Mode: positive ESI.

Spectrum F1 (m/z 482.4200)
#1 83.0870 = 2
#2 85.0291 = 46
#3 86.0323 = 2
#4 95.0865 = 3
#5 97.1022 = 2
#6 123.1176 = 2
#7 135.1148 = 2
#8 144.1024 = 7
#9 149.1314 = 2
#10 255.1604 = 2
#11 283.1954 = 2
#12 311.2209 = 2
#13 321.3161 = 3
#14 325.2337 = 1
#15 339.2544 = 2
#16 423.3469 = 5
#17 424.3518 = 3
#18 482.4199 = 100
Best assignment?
Level 3: CAR 22:1 | C29H55NO4 | [M+H]+. Retention time: 474 s.
Peak assignments: 482.4199: C29H56NO4+ precursor | 423.3469: C26H47O4+ loss of C3H9N | 321.3161: C22H41O+ | 255.1604: C14H23O4+ | 144.1024: C7H14NO2+ | 97.1022: C7H13+ | 95.0865: C7H11+ | 85.0291: C4H5O2+

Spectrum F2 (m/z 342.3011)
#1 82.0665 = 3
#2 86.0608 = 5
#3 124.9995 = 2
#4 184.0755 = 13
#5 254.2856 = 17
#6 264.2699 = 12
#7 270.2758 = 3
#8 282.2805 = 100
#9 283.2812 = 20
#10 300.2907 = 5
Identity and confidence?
Composition C20H40NO3+; not identified further. (p = 1.00). Retention time: 463 s.
Peak assignments: 300.2907: C18H38NO2+ loss of C2H2O | 282.2805: C18H36NO+ loss of C2H4O2 | 264.2699: C18H34N+ loss of C2H6O3 | 254.2856: C17H36N+ loss of C3H4O3 | 86.0608: C4H8NO+
Possible structures (probability): CCCCCCCCCCCCCCCC(=O)C(CO)NC(C)=O as [M+H]+ (in silico) (16%) | [(2S,3S,4R)-2-amino-3,4-dihydroxyoctadecyl] acetate, CCCCCCCCCCCCCCC(O)C(O)C(N)COC(C)=O as [M+H-H2O]+ (4%) | something else (80%)

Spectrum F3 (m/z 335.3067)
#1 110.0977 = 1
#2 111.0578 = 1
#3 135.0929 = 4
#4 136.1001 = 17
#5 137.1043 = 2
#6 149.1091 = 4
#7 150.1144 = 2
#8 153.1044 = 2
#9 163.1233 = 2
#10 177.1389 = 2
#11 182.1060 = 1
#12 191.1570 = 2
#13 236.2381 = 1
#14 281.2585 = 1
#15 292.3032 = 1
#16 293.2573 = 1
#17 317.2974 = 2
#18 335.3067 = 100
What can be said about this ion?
Composition C21H39N2O+; not identified further. (p = 0.98). Retention time: 421 s.
Peak assignments: 335.3067: C21H39N2O+ precursor | 317.2974: C21H37N2+ loss of H2O | 281.2585: C17H33N2O+ loss of C4H6 | 236.2381: C16H30N+ loss of C5H9NO | 177.1389: C11H17N2+ | 163.1233: C10H15N2+ | 136.1001: C8H12N2+• | 135.0929: C8H11N2+ | 110.0977: C7H12N+

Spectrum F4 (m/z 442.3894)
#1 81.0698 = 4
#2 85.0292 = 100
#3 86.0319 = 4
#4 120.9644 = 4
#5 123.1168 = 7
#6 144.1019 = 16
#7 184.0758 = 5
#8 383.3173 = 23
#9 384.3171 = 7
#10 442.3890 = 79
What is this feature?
Level 3: CAR 19:0 | C26H51NO4 | [M+H]+. Retention time: 449 s.
Peak assignments: 442.3890: C26H52NO4+ precursor | 383.3173: C23H43O4+ loss of C3H9N | 144.1019: C7H14NO2+ | 123.1168: C9H15+ | 85.0292: C4H5O2+

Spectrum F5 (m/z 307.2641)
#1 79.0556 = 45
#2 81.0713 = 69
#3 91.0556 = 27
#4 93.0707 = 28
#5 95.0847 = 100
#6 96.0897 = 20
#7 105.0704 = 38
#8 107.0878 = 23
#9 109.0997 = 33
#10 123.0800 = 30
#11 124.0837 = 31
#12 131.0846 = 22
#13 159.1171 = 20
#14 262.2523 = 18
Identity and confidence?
Composition C20H35O2+; not identified further. (p = 1.00). Retention time: 495 s.
Peak assignments: 159.1171: C12H15+ | 123.0800: C8H11O+ | 105.0704: C8H9+ | 95.0847: C7H11+ | 93.0707: C7H9+ | 91.0556: C7H7+ | 79.0556: C6H7+

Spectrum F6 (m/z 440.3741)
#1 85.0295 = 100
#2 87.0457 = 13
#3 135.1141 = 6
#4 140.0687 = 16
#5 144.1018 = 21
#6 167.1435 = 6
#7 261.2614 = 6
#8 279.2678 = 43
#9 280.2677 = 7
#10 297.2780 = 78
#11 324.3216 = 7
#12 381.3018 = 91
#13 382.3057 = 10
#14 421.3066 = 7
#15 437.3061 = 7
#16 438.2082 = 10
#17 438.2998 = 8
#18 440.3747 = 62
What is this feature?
CAR 19:1, C26H49NO4, [M+H]+; acylcarnitine by its class-specific fragments. Retention time: 443 s.
Peak assignments: 440.3747: C26H50NO4+ precursor | 381.3018: C23H41O4+ loss of C3H9N | 297.2780: C19H37O2+ | 279.2678: C19H35O+ | 167.1435: C11H19O+ | 144.1018: C7H14NO2+ | 85.0295: C4H5O2+

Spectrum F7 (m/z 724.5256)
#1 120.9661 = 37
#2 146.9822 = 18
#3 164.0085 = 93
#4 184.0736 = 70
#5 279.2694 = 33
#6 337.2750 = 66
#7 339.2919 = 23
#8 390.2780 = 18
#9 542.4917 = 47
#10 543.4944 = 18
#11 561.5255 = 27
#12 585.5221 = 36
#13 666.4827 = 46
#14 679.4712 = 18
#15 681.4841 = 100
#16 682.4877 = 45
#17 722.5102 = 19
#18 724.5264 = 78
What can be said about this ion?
Composition C39H76NNaO7P+; not identified further. Likely class: Glycerophospholipids. (p = 0.90). Retention time: 470 s.
Peak assignments: 724.5264: C39H76NNaO7P+ precursor | 681.4841: C37H71NaO7P+ loss of C2H5N | 679.4712: C37H69NaO7P+ loss of C2H7N | 585.5221: C37H70NaO3+ | 339.2919: C21H39O3+ | 337.2750: C21H37O3+ | 279.2694: C19H35O+ | 164.0085: C2H8NNaO4P+ | 146.9822: C2H5NaO4P+

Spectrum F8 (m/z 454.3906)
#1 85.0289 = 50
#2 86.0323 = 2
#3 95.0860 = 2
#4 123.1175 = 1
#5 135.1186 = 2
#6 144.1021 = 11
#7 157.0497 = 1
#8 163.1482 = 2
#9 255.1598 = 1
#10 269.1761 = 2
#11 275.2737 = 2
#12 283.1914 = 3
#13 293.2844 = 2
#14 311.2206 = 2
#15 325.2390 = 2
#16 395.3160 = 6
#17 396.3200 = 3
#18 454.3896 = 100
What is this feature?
CAR 20:1, C27H51NO4, [M+H]+; acylcarnitine by its class-specific fragments. The chain is known only by its carbons and double bonds. Retention time: 445 s.
Peak assignments: 454.3896: C27H52NO4+ precursor | 395.3160: C24H43O4+ loss of C3H9N | 325.2390: C19H33O4+ | 311.2206: C18H31O4+ | 283.1914: C16H27O4+ | 144.1021: C7H14NO2+ | 85.0289: C4H5O2+

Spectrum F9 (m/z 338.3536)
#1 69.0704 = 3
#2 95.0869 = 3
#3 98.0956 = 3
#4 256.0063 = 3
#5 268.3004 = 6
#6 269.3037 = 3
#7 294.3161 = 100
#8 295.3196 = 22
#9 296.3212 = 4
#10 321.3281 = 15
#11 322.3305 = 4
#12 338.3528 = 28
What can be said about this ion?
Ion C21H44N3+, likely [M+H]+ of C21H43N3; structure open. (p = 0.74). Retention time: 437 s.
Peak assignments: 338.3528: C21H44N3+ precursor | 321.3281: C21H41N2+ loss of NH3 | 294.3161: C20H40N+ loss of CH4N2 | 268.3004: C18H38N+ loss of C3H6N2
Possible structures for C21H43N3 [M+H]+ (probability): CCCCCCCCC=CCCCCCCCCNC(C)C(=N)N (in silico) (14%) | something else (86%)

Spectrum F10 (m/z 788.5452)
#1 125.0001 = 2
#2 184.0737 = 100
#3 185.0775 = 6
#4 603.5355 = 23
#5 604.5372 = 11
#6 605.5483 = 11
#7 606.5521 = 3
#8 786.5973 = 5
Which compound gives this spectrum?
Ion C42H79NO10P+, likely [M+H]+ of C42H78NO10P; structure open. Likely class: Glycerophospholipids. (p = 0.99). Retention time: 494 s.
Peak assignments: 605.5483: C39H73O4+ | 603.5355: C39H71O4+ | 184.0737: C5H15NO4P+

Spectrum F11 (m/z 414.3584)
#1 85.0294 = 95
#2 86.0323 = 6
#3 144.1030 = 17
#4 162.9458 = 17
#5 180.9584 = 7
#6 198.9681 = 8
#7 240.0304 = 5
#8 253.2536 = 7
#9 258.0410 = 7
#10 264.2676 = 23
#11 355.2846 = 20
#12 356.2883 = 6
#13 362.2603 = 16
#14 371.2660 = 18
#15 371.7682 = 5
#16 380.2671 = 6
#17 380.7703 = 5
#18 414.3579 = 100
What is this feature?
[M+H]+ of CAR 17:0, C24H47NO4 (rule-based lipid annotation). Retention time: 423 s.
Peak assignments: 414.3579: C24H48NO4+ precursor | 355.2846: C21H39O4+ loss of C3H9N | 264.2676: C18H34N+ | 253.2536: C17H33O+ | 144.1030: C7H14NO2+ | 85.0294: C4H5O2+

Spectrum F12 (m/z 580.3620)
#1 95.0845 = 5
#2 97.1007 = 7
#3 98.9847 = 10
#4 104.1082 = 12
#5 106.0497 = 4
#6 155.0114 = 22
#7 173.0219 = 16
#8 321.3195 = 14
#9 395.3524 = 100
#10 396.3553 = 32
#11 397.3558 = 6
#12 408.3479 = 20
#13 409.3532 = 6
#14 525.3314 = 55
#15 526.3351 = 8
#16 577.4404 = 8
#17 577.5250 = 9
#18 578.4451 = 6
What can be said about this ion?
Ion C28H55NO9P+, likely [M+H]+ of C28H54NO9P; structure open. Likely class: Glycerophospholipids. (p = 0.95). Retention time: 472 s.
Peak assignments: 408.3479: C25H46NO3+ | 395.3524: C25H47O3+ | 173.0219: C3H10O6P+ | 155.0114: C3H8O5P+ | 106.0497: C3H8NO3+ | 104.1082: C5H14NO+ | 98.9847: H4O4P+ | 97.1007: C7H13+

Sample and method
Sample origin: Homo sapiens
Instrument: maXis
Sample metadata: extract: methanol; material: saliva; time: time point 3
Study: SEED - Saliva Metabolomics
